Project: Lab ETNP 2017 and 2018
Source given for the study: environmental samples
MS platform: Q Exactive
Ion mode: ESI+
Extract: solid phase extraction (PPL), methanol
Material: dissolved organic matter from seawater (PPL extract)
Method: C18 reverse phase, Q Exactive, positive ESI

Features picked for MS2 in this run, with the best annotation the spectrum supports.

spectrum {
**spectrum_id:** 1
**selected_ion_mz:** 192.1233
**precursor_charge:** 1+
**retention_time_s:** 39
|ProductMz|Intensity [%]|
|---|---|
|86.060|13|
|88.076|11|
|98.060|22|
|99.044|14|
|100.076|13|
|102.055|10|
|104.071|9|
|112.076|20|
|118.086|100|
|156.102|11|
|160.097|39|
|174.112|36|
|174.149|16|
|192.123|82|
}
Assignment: Ion C8H18NO4+, likely [M+H]+ of C8H17NO4; structure open.
Peaks: 86.060 C4H8NO+; 88.076 C4H10NO+; 98.060 C5H8NO+ (loss of C3H10O3); 99.044 C5H7O2+ (loss of C3H11NO2); 100.076 C5H10NO+ (loss of C3H8O3); 102.055 C4H8NO2+ (loss of C4H10O2); 104.071 C4H10NO2+ (loss of C4H8O2); 112.076 C6H10NO+ (loss of C2H8O3); 118.086 C5H12NO2+ (loss of C3H6O2); 156.102 C8H14NO2+ (loss of 2 H2O); 160.097 C7H14NO3+ (loss of CH4O); 174.112 C8H16NO3+ (loss of H2O); 192.123 precursor

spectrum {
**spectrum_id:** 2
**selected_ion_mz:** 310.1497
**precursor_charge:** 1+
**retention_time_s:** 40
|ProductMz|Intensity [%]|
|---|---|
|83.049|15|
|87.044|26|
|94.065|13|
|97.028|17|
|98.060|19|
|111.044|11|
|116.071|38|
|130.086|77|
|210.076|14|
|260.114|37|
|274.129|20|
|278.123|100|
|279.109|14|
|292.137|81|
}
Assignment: Ion C12H24NO8+, likely [M+H]+ of C12H23NO8; structure open.
Peaks: 83.049 C5H7O+; 87.044 C4H7O2+; 94.065 C6H8N+; 97.028 C5H5O2+; 98.060 C5H8NO+; 111.044 C6H7O2+; 116.071 C5H10NO2+; 130.086 C6H12NO2+; 210.076 C10H12NO4+; 260.114 C11H18NO6+ (loss of CH6O2); 274.129 C12H20NO6+ (loss of 2 H2O); 278.123 C11H20NO7+ (loss of CH4O)

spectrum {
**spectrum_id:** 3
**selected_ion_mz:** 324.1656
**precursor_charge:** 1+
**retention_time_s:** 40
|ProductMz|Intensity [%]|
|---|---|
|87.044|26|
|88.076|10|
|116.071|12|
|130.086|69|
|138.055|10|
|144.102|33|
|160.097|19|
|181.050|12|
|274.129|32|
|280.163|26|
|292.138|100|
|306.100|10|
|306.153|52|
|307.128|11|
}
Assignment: Ion C13H26NO8+, likely [M+H]+ of C13H25NO8; structure open.
Peaks: 87.044 C4H7O2+; 88.076 C4H10NO+; 116.071 C5H10NO2+; 130.086 C6H12NO2+; 138.055 C7H8NO2+; 144.102 C7H14NO2+; 160.097 C7H14NO3+; 274.129 C12H20NO6+ (loss of CH6O2); 292.138 C12H22NO7+ (loss of CH4O); 306.153 C13H24NO7+ (loss of H2O)
